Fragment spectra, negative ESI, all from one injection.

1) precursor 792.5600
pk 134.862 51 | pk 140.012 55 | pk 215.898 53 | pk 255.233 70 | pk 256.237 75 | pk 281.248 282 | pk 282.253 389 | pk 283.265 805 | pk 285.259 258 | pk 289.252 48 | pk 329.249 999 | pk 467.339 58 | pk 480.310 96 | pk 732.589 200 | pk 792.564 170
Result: Lipid: PE 18:0_22:5 (C45H80NO8P, [M-H]-).
Peak assignments: 140.012 C2H7NO4P-; 255.233 C16H31O2-; 281.248 C18H33O2-; 283.265 C18H35O2-; 285.259 C21H33-; 329.249 C22H33O2-; 480.310 C23H47NO7P-; 792.564 C45H79NO8P- precursor

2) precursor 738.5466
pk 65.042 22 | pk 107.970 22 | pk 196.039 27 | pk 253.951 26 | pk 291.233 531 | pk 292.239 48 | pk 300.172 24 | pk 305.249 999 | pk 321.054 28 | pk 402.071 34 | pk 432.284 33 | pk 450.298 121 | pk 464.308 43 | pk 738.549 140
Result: C42H77NO7P-; most likely C42H78NO7P as [M-H]-. No structure assigned. Confidence 0.97.
Peak assignments: 291.233 C19H31O2-; 305.249 C20H33O2-; 450.298 C22H45NO6P-; 738.549 C42H77NO7P- precursor

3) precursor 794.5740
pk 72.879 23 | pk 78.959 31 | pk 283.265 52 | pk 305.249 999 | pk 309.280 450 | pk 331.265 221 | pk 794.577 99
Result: C45H81NO8P-; most likely C45H82NO8P as [M-H]-. No structure assigned. Confidence 1.00.
Peak assignments: 283.265 C18H35O2-; 305.249 C20H33O2-; 309.280 C20H37O2-; 331.265 C22H35O2-; 794.577 C45H81NO8P- precursor

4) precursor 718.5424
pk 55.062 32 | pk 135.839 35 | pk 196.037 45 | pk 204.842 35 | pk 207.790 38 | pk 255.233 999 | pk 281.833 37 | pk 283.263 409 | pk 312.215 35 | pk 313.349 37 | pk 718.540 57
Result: Lipid: PE 16:0_18:0 (C39H78NO8P, [M-H]-).
Peak assignments: 196.037 C5H11NO5P-; 255.233 C16H31O2-; 718.540 C39H77NO8P- precursor

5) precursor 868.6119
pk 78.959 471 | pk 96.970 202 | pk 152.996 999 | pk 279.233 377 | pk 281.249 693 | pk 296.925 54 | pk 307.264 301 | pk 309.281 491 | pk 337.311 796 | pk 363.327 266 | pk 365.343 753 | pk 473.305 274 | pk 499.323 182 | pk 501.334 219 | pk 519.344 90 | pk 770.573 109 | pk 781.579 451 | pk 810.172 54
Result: Fragments are those of a phosphatidylserine. Mass fits PS 42:3, C48H88NO10P, as [M-H]-.
Peak assignments: 78.959 O3P-; 96.970 H2O4P-; 152.996 C3H6O5P-; 279.233 C18H31O2-; 281.249 C18H33O2-; 307.264 C20H35O2-; 309.281 C20H37O2-; 337.311 C22H41O2-; 363.327 C24H43O2-; 365.343 C24H45O2-; 501.334 C27H50O6P-; 519.344 C27H52O7P-; 770.573 C43H81NO8P- (loss of C5H6O2)

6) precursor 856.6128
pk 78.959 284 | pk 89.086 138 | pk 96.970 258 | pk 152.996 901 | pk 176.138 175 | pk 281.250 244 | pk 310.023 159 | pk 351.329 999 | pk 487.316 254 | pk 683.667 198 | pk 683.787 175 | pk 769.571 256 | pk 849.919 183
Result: phosphatidylserine; PS 18:1_23:1; C47H88NO10P; [M-H]-. Chain lengths come from the fragments; sn-positions and double-bond positions are open.
Peak assignments: 78.959 O3P-; 96.970 H2O4P-; 152.996 C3H6O5P-

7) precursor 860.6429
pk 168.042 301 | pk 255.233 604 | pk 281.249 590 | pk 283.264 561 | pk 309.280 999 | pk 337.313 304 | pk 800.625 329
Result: Ion formula C47H91NO10P-; adduct and structure open. Confidence 0.97.
Peak assignments: 168.042 C4H11NO4P-; 255.233 C16H31O2-; 281.249 C18H33O2-; 283.264 C18H35O2-; 309.280 C20H37O2-

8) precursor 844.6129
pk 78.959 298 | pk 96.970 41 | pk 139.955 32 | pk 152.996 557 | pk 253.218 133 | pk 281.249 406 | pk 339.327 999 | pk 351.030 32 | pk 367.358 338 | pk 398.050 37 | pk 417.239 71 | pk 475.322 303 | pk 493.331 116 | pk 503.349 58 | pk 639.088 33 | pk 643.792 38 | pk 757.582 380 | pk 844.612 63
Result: C46H87NO10P-; most likely C46H88NO10P as [M-H]-. No structure assigned. Confidence 0.99.
Peak assignments: 78.959 O3P-; 96.970 H2O4P-; 152.996 C3H6O5P-; 253.218 C16H29O2-; 281.249 C18H33O2-; 339.327 C22H43O2-; 367.358 C24H47O2-; 493.331 C25H50O7P-; 503.349 C27H52O6P-; 844.612 C46H87NO10P- precursor

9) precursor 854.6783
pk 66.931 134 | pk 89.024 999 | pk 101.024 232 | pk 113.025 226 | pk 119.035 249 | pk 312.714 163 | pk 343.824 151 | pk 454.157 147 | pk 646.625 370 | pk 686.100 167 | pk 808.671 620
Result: Ion formula C49H92NO10-; adduct and structure open. Confidence 1.00.
Peak assignments: 89.024 C3H5O3-; 101.024 C4H5O3-; 113.025 C5H5O3-; 119.035 C4H7O4-

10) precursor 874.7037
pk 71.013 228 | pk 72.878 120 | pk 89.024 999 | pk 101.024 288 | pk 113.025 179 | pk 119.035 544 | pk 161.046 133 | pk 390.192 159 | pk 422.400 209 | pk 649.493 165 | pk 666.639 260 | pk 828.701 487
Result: Ion formula C49H96NO11-; adduct and structure open. Confidence 0.97.
Peak assignments: 71.013 C3H3O2-; 89.024 C3H5O3-; 101.024 C4H5O3-; 113.025 C5H5O3-; 119.035 C4H7O4-; 161.046 C6H9O5-; 390.192 C21H28NO6-; 422.400 C27H52NO2-; 666.639 C42H84NO4-

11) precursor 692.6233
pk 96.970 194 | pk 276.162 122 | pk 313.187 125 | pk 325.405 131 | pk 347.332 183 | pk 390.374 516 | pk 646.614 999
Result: C43H82NO5-; most likely C42H81NO3 as [M+HCOO]-. No structure assigned. Confidence 0.96.
Peak assignments: 347.332 C24H43O-; 390.374 C26H48NO-; 646.614 C42H80NO3- (loss of CH2O2)

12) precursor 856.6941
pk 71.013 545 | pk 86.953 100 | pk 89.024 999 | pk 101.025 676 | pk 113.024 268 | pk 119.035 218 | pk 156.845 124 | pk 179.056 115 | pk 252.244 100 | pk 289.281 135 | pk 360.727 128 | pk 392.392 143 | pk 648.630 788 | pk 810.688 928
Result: Ion formula C49H94NO10-; adduct and structure open. Confidence 0.99.
Peak assignments: 71.013 C3H3O2-; 89.024 C3H5O3-; 101.025 C4H5O3-; 113.024 C5H5O3-; 119.035 C4H7O4-; 179.056 C6H11O6-; 648.630 C42H82NO3-

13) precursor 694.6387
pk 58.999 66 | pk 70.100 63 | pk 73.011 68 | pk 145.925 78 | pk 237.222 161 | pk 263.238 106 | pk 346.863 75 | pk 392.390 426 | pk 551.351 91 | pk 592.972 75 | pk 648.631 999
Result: Ion formula C43H84NO5-; adduct and structure open. Confidence 1.00.
Peak assignments: 237.222 C16H29O-; 263.238 C18H31O-; 392.390 C26H50NO-; 648.631 C42H82NO3- (loss of CH2O2)

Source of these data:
Source: Homo sapiens
Instrument: Thermo Q Exactive Orbitrap
Run details: strain: LNCaP AI; material: LNCaP AI cells; extract: butanol-methanol (1:1); method: negative polarity, reversed-phase C18; chromatography: Reversed phase; Acquity CSH C18 (100 x 2.1mm, 1.7um)
Title: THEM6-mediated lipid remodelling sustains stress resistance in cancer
